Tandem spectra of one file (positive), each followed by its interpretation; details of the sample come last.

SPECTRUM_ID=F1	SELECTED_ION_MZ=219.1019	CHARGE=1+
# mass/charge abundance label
201.0910 112 C13H13O2+ (loss of H2O)
189.0912 336 C12H13O2+ (loss of CH2O)
186.0671 180 C12H10O2+•
174.0676 999 C11H10O2+•
170.0724 105 C12H10O+•
169.0647 174 C12H9O+ (loss of CH6O2)
161.1320 115
159.1170 110
159.0804 234 C11H11O+ (loss of C2H4O2)
158.0725 400 C11H10O+•
157.0646 252 C11H9O+ (loss of C2H6O2)
145.1009 166 C11H13+ (loss of C2H2O3)
145.0645 149 C10H9O+ (loss of C3H6O2)
144.0567 113 C10H8O+•
141.0697 663 C11H9+ (loss of C2H6O3)
133.1011 118 C10H13+ (loss of C3H2O3)
131.0853 667 C10H11+ (loss of C3H4O3)
131.0490 137 C9H7O+ (loss of C4H8O2)
129.0696 865 C10H9+ (loss of C3H6O3)
128.0617 176 C10H8+•
119.0853 330 C9H11+
115.0540 164 C9H7+
107.0851 162 C8H11+
105.0696 317 C8H9+
95.0852 170 C7H11+
93.0696 185 C7H9+
91.0539 337 C7H7+
81.0695 160 C6H9+
ID: Composition C13H15O3+; not identified further. Eluted at 6.8 min.

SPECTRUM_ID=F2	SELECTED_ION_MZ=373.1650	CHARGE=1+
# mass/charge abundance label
219.1016 32
193.0857 51 C11H13O3+
187.0764 28
186.0693 29
185.0599 39
173.0602 38
167.0700 394 C9H11O3+
163.0751 123 C10H11O2+
161.0593 139 C10H9O2+
153.0537 21
151.0751 35
149.0594 41 C9H9O2+
137.0596 75 C8H9O2+
135.0437 999 C8H7O2+
133.0646 62 C9H9O+
131.0489 150 C9H7O+
107.0486 48 C7H7O+
105.0690 28
103.0537 71 C8H7+
95.0488 28
79.0538 40 C6H7+
ID: Composition C21H25O6+; not identified further. Eluted at 7.0 min.

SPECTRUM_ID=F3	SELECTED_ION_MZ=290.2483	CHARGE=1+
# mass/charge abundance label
290.2478 54 C19H32NO+ (precursor)
150.1273 53 C10H16N+
138.1273 205 C9H16N+
137.1195 285
136.1117 32
124.1117 47 C8H14N+
122.0959 999 C8H12N+
107.0851 37
105.0694 21
95.0725 32
93.0694 37
84.0803 43 C5H10N+
81.0695 112 C6H9+
79.0538 22
72.0804 30
70.0648 50 C4H8N+
ID: Tentative composition C19H32NO+. Eluted at 6.9 min.

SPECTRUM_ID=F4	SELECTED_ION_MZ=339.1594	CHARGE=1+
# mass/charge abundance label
308.1397 52
307.1341 40
297.1131 150
294.0779 107
293.1179 55
279.0527 52
215.1073 128
201.0912 53 C13H13O2+
189.0910 78 C12H13O2+
187.0748 35
177.0913 413 C11H13O2+
177.0549 300 C10H9O3+
175.0755 115 C11H11O2+
165.0911 599 C10H13O2+
163.0754 304 C10H11O2+
151.0753 999 C9H11O2+
149.0596 46 C9H9O2+
146.0722 49
145.0284 175 C9H5O2+
137.0596 655 C8H9O2+
136.0517 50
135.0447 46
131.0491 130 C9H7O+
121.0648 48 C8H9O+
117.0336 40 C8H5O+
109.0646 44 C7H9O+
91.0542 37
81.0335 48 C5H5O+
ID: Composition C21H23O4+; not identified further. Eluted at 7.1 min.

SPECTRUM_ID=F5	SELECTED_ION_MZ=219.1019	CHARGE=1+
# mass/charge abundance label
201.0907 131 C13H13O2+ (loss of H2O)
189.0907 283 C12H13O2+ (loss of CH2O)
186.0672 188 C12H10O2+•
175.0751 97 C11H11O2+ (loss of C2H4O)
174.0672 999 C11H10O2+•
170.0721 99
169.0643 158 C12H9O+ (loss of CH6O2)
161.0958 57 C11H13O+ (loss of C2H2O2)
160.0513 93
159.0799 222 C11H11O+ (loss of C2H4O2)
158.0721 402 C11H10O+•
157.0643 286 C11H9O+ (loss of C2H6O2)
146.0721 89
145.0642 124 C10H9O+ (loss of C3H6O2)
144.0565 108 C10H8O+•
141.0694 709 C11H9+ (loss of C2H6O3)
137.0594 80 C8H9O2+ (loss of C5H6O)
131.0851 755 C10H11+ (loss of C3H4O3)
131.0486 146 C9H7O+ (loss of C4H8O2)
130.0771 55
129.0694 845 C10H9+ (loss of C3H6O3)
128.0616 151 C10H8+•
117.0695 70 C9H9+
116.0617 73
115.0537 180 C9H7+
105.0694 86 C8H9+
103.0537 60 C8H7+
91.0537 258 C7H7+
ID: Composition C13H15O3+; not identified further. Eluted at 7.0 min.

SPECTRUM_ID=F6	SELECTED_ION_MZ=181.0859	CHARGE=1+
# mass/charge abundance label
181.0857 212 C10H13O3+ (precursor)
166.0622 51
165.0544 58 C9H9O3+ (loss of CH4)
151.0386 154 C8H7O3+ (loss of C2H6)
148.0516 999 C9H8O2+•
138.0673 112 C8H10O2+•
137.0594 419 C8H9O2+ (loss of C2H4O)
136.0516 184 C8H8O2+•
135.0438 53 C8H7O2+ (loss of C2H6O)
123.0437 137 C7H7O2+ (loss of C3H6O)
121.0645 48 C8H9O+ (loss of C2H4O2)
120.0566 70
118.0410 30
109.0644 107 C7H9O+ (loss of C3H4O2)
108.0566 73
107.0488 130 C7H7O+ (loss of C3H6O2)
106.0409 75
105.0331 45 C7H5O+ (loss of C3H8O2)
95.0488 220 C6H7O+ (loss of C4H6O2)
91.0538 361 C7H7+ (loss of C3H6O3)
90.0460 94
89.0382 108 C7H5+ (loss of C3H8O3)
81.0331 52 C5H5O+
80.0616 28
79.0539 106 C6H7+
78.0460 131 C6H6+•
67.0539 37
65.0383 32
ID: Composition C10H13O3+; not identified further. Eluted at 7.2 min.

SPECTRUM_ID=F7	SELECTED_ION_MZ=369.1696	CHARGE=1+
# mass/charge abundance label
338.1510 156 C21H22O4+•
323.1272 93 C20H19O4+ (loss of C2H6O)
231.1021 42
219.1018 186 C13H15O3+
214.0989 99
207.1017 680 C12H15O3+
201.0908 122 C13H13O2+
195.1015 584 C11H15O3+
192.0780 44
188.0832 67
187.0753 240 C12H11O2+
181.0860 557 C10H13O3+
180.0782 235 C10H12O3+•
177.0914 46 C11H13O2+
176.0833 266 C11H12O2+•
175.0754 107 C11H11O2+
169.0648 41 C12H9O+
166.0624 244 C9H10O3+•
165.0910 42 C10H13O2+
163.0753 736 C10H11O2+
151.0753 883 C9H11O2+
150.0673 45
137.0596 999 C8H9O2+
136.0518 45
131.0491 387 C9H7O+
119.0490 51 C8H7O+
103.0541 90 C8H7+
91.0541 66 C7H7+
ID: Composition C22H25O5+; not identified further. Eluted at 7.3 min.

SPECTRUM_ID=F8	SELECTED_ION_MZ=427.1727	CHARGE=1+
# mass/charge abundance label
427.1721 999 C22H28NaO7+ (precursor)
412.1483 108 C21H25NaO7+•
337.0125 32
269.0555 46
245.0783 177 C12H14NaO4+
190.0565 59
189.0518 272 C9H10NaO3+
160.0445 232
159.0409 509 C8H8NaO2+
129.0546 39 C6H9O3+
112.9335 29
111.0433 34 C6H7O2+
100.0955 28
71.0851 30 C5H11+
ID: Ion C22H28NaO7+, likely [M+Na]+ of C22H28O7; structure open. Eluted at 7.2 min.
Chance of each structure for C22H28O7 [M+Na]+: dihydroclusin, COc1cc(CC(CO)C(CO)Cc2ccc3c(c2)OCO3)cc(OC)c1OC: 0.44; not listed: 0.56

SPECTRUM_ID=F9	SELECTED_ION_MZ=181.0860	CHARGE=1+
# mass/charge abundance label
181.0857 203 C10H13O3+ (precursor)
166.0621 48
165.0544 42 C9H9O3+ (loss of CH4)
151.0386 148 C8H7O3+ (loss of C2H6)
148.0515 999 C9H8O2+•
138.0672 120 C8H10O2+•
137.0594 470 C8H9O2+ (loss of C2H4O)
136.0515 184 C8H8O2+•
135.0437 59 C8H7O2+ (loss of C2H6O)
123.0437 169 C7H7O2+ (loss of C3H6O)
121.0644 56 C8H9O+ (loss of C2H4O2)
120.0566 82
118.0410 46
116.9715 44
109.0644 129 C7H9O+ (loss of C3H4O2)
108.0565 80
107.0488 144 C7H7O+ (loss of C3H6O2)
106.0409 72
105.0331 55 C7H5O+ (loss of C3H8O2)
95.0487 273 C6H7O+ (loss of C4H6O2)
91.0538 449 C7H7+ (loss of C3H6O3)
90.0461 104 C7H6+•
89.0382 133 C7H5+ (loss of C3H8O3)
81.0331 59 C5H5O+
79.0538 129 C6H7+
78.0460 162 C6H6+•
67.0539 54 C5H7+
65.0383 50 C5H5+
ID: Composition C10H13O3+; not identified further. Eluted at 7.2 min.

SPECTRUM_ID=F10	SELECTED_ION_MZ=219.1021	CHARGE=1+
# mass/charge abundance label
201.0914 162
189.0910 332 C12H13O2+ (loss of CH2O)
186.0675 252 C12H10O2+•
175.0756 177 C11H11O2+ (loss of C2H4O)
174.0677 999 C11H10O2+•
169.0647 226 C12H9O+ (loss of CH6O2)
159.0803 252 C11H11O+ (loss of C2H4O2)
158.0724 416 C11H10O+•
157.0646 400 C11H9O+ (loss of C2H6O2)
145.1012 139 C11H13+ (loss of C2H2O3)
145.0648 195 C10H9O+ (loss of C3H6O2)
144.0564 114 C10H8O+•
141.0697 817 C11H9+ (loss of C2H6O3)
137.0595 122 C8H9O2+ (loss of C5H6O)
133.1010 249 C10H13+ (loss of C3H2O3)
131.0853 895 C10H11+ (loss of C3H4O3)
131.0488 149 C9H7O+ (loss of C4H8O2)
129.0696 963 C10H9+ (loss of C3H6O3)
128.0619 230 C10H8+•
119.0853 225 C9H11+
117.0696 117 C9H9+
115.0541 194 C9H7+
107.0852 156 C8H11+
105.0695 421 C8H9+
95.0851 165 C7H11+
93.0694 181 C7H9+
91.0539 385 C7H7+
81.0695 193 C6H9+
ID: Composition C13H15O3+; not identified further. Eluted at 7.2 min.

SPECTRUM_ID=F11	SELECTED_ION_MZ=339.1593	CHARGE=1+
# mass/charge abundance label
308.1405 54
307.1326 35
279.1385 22
248.1198 25
201.0908 61 C13H13O2+
189.0910 131 C12H13O2+
187.0754 67 C12H11O2+
177.0911 663 C11H13O2+
177.0547 66 C10H9O3+
175.0755 139 C11H11O2+
174.0676 27
165.0910 846 C10H13O2+
163.0752 503 C10H11O2+
151.0753 999 C9H11O2+
150.0675 85
146.0727 87
145.0284 51 C9H5O2+
137.0597 253 C8H9O2+
136.0519 46
131.0491 291 C9H7O+
121.0647 38
103.0542 54 C8H7+
91.0543 22
ID: Composition C21H23O4+; not identified further. Eluted at 7.2 min.

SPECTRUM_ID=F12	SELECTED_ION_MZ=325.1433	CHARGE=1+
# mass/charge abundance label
263.1066 27
235.1118 39
189.0908 33
187.0752 30
186.0673 29
185.0595 24
175.0753 38
173.0596 45 C11H9O2+
171.0805 30
163.0751 457 C10H11O2+
161.0594 298 C10H9O2+
157.0645 52 C11H9O+
154.1224 38
151.0751 135 C9H11O2+
149.0594 144 C9H9O2+
145.0645 140 C10H9O+
137.0594 672 C8H9O2+
135.0801 128 C9H11O+
135.0437 999 C8H7O2+
133.0644 734 C9H9O+
131.0488 555 C9H7O+
123.0801 23
121.0644 107 C8H9O+
117.0696 27
107.0488 48 C7H7O+
105.0695 114 C8H9+
103.0539 168 C8H7+
91.0539 36
ID: Composition C20H21O4+; not identified further. Eluted at 7.2 min.

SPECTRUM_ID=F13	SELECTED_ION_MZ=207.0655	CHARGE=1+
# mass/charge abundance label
192.0421 40
174.0309 41
164.0466 138 C9H8O3+•
163.0387 51 C9H7O3+ (loss of C2H4O)
149.0231 267 C8H5O3+ (loss of C3H6O)
147.0437 200 C9H7O2+ (loss of C2H4O2)
146.0357 95
136.0512 89
132.0195 39
129.0706 45
123.0441 50 C7H7O2+ (loss of C4H4O2)
119.0488 533 C8H7O+ (loss of C3H4O3)
118.0409 59
116.9715 179
115.9637 875
108.0563 55
105.0694 48 C8H9+
103.0540 64 C8H7+
98.9610 215
97.9533 96
95.0487 107 C6H7O+
93.0697 41 C7H9+
91.0538 999 C7H7+
89.0386 54 C7H5+
84.9456 55
74.9372 40
65.0382 45 C5H5+
57.9346 63
ID: Composition C11H11O4+; not identified further. Eluted at 6.8 min.
Chance of each structure: Sinapic acid, COc1cc(C=CC(=O)O)cc(OC)c1O as [M+H-H2O]+: 0.30; 3-(4-hydroxy-3,5-dimethoxyphenyl)prop-2-ynal, COc1cc(C#CC=O)cc(OC)c1O as [M+H]+: 0.06; not listed: 0.64

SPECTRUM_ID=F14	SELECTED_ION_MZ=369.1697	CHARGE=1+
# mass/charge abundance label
338.1511 137 C21H22O4+•
323.1266 82 C20H19O4+ (loss of C2H6O)
245.1168 44 C15H17O3+
231.1025 34
219.1016 179 C13H15O3+
214.0986 107 C14H14O2+•
207.1017 588 C12H15O3+
201.0907 116 C13H13O2+
195.1015 507 C11H15O3+
188.0834 51
187.0753 192 C12H11O2+
181.0860 505 C10H13O3+
180.0782 188 C10H12O3+•
176.0833 211 C11H12O2+•
175.0756 112 C11H11O2+
175.0388 41 C10H7O3+
169.0647 51 C12H9O+
166.0624 252 C9H10O3+•
163.0752 658 C10H11O2+
161.0598 31
151.0753 767 C9H11O2+
150.0676 44
137.0596 999 C8H9O2+
136.0518 35
131.0490 353 C9H7O+
119.0490 59 C8H7O+
103.0541 79 C8H7+
91.0539 47 C7H7+
ID: Composition C22H25O5+; not identified further. Eluted at 7.2 min.

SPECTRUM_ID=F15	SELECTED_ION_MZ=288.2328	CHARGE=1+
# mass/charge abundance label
288.2321 48 C19H30NO+ (precursor)
190.1588 27
150.1273 68 C10H16N+
138.1273 158 C9H16N+
137.1196 230
136.1115 34
124.1116 35
122.0960 999 C8H12N+
121.1008 110 C9H13+
95.0726 21
84.0804 30
83.0488 887 C5H7O+
72.0802 26
70.0648 67 C4H8N+
ID: Tentative composition C19H30NO+. Eluted at 6.9 min.

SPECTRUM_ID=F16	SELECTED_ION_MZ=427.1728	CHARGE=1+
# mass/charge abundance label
427.1726 999 C22H28NaO7+ (precursor)
412.1479 149 C21H25NaO7+•
397.1254 31 C20H22NaO7+ (loss of C2H6)
313.2020 30
245.0780 103 C12H14NaO4+
190.0572 38
189.0518 150 C9H10NaO3+
160.0447 107
159.1840 29
159.0411 335 C8H8NaO2+
134.8977 30
ID: Ion C22H28NaO7+, likely [M+Na]+ of C22H28O7; structure open. Eluted at 7.2 min.
Chance of each structure for C22H28O7 [M+Na]+: dihydroclusin, COc1cc(CC(CO)C(CO)Cc2ccc3c(c2)OCO3)cc(OC)c1OC: 0.44; not listed: 0.56

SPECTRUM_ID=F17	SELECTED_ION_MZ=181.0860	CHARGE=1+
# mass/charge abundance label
181.0861 230 C10H13O3+ (precursor)
166.0626 47
165.0547 52 C9H9O3+ (loss of CH4)
151.0390 155 C8H7O3+ (loss of C2H6)
148.0518 999 C9H8O2+•
138.0675 128 C8H10O2+•
137.0597 437 C8H9O2+ (loss of C2H4O)
136.0519 177 C8H8O2+•
135.0441 53 C8H7O2+ (loss of C2H6O)
123.0440 137 C7H7O2+ (loss of C3H6O)
121.0648 46 C8H9O+ (loss of C2H4O2)
120.0569 88
118.0413 32
109.0647 102 C7H9O+ (loss of C3H4O2)
108.0569 66
107.0491 134 C7H7O+ (loss of C3H6O2)
106.0412 79
105.0334 47 C7H5O+ (loss of C3H8O2)
95.0491 227 C6H7O+ (loss of C4H6O2)
92.0620 29
91.0541 384 C7H7+ (loss of C3H6O3)
90.0463 92
89.0385 117 C7H5+ (loss of C3H8O3)
81.0334 45 C5H5O+
79.0541 106 C6H7+
78.0463 145 C6H6+•
67.0542 44 C5H7+
65.0386 38
ID: Composition C10H13O3+; not identified further. Eluted at 7.2 min.

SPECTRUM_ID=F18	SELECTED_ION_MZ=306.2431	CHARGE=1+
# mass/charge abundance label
274.2167 417 C18H28NO+ (loss of CH4O)
150.1272 44 C10H16N+
145.1012 36
138.1273 73 C9H16N+
137.1195 303
137.0957 26
136.1120 23
122.0960 999 C8H12N+
121.1009 23
109.0642 33
95.0727 41
93.0695 45 C7H9+
72.0804 89 C4H10N+
70.0647 113 C4H8N+
ID: Composition C19H32NO2+; not identified further. Eluted at 6.8 min.

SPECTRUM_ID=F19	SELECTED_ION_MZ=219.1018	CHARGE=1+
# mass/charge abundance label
201.0908 104 C13H13O2+ (loss of H2O)
189.0909 320 C12H13O2+ (loss of CH2O)
186.0677 268 C12H10O2+•
175.0750 132 C11H11O2+ (loss of C2H4O)
174.0676 951 C11H10O2+•
170.0727 125 C12H10O+•
169.0648 175 C12H9O+ (loss of CH6O2)
159.0804 229 C11H11O+ (loss of C2H4O2)
158.0725 419 C11H10O+•
157.0647 330 C11H9O+ (loss of C2H6O2)
151.0752 107 C9H11O2+ (loss of C4H4O)
146.0723 90
145.0646 180 C10H9O+ (loss of C3H6O2)
144.0569 107 C10H8O+•
141.0697 866 C11H9+ (loss of C2H6O3)
133.1014 96 C10H13+ (loss of C3H2O3)
131.9740 114
131.0854 713 C10H11+ (loss of C3H4O3)
131.0490 124 C9H7O+ (loss of C4H8O2)
129.0696 999 C10H9+ (loss of C3H6O3)
128.0618 197 C10H8+•
119.0853 145 C9H11+
117.0699 90 C9H9+
115.0539 195 C9H7+
107.0853 89 C8H11+
105.0697 201 C8H9+
91.0539 283 C7H7+
81.0695 95 C6H9+
ID: Composition C13H15O3+; not identified further. Eluted at 7.2 min.

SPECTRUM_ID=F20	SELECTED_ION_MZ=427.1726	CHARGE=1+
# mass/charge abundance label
427.1717 108 C22H28NaO7+ (precursor)
372.4236 71
323.0929 72
202.0596 999 C10H11NaO3+•
187.0366 70 C9H8NaO3+
143.8360 62
125.0981 67
111.0441 126 C6H7O2+
101.0593 107 C5H9O2+
85.1063 55
85.1007 93 C6H13+
84.9479 55
71.0852 66 C5H11+
ID: Ion C22H28NaO7+, likely [M+Na]+ of C22H28O7; structure open. Eluted at 6.9 min.

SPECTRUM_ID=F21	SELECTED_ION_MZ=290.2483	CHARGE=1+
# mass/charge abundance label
290.2480 31 C19H32NO+ (precursor)
150.1274 45 C10H16N+
147.1166 41 C11H15+
138.1275 182 C9H16N+
137.1196 261
136.1118 27
135.1166 29
133.1009 33
124.1117 58 C8H14N+
122.0960 999 C8H12N+
119.0852 54 C9H11+
109.1008 23
107.0852 59 C8H11+
105.0695 75 C8H9+
95.0851 25
95.0726 31
93.0695 68 C7H9+
84.0804 30
81.0695 154 C6H9+
79.0539 32
72.0805 122 C4H10N+
70.0648 141 C4H8N+
69.0695 40
67.0539 22
ID: Tentative composition C19H32NO+. Eluted at 6.8 min.

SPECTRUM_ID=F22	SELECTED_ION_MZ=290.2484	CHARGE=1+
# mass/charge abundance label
290.2477 33 C19H32NO+ (precursor)
164.1434 25
150.1275 20
138.1274 121 C9H16N+
137.1196 278
136.1117 23
124.1117 61 C8H14N+
122.0960 999 C8H12N+
109.1008 29
107.0852 23
105.0694 27
95.0852 29
95.0726 31
93.0695 35
84.0804 53 C5H10N+
81.0695 31
72.0804 48 C4H10N+
70.0648 104 C4H8N+
69.0695 74 C5H9+
67.0538 29
ID: Tentative composition C19H32NO+. Eluted at 7.1 min.

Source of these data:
Source: Piper nigrum
Method: Orbitrap ID-X, LC-MS/MS
Project: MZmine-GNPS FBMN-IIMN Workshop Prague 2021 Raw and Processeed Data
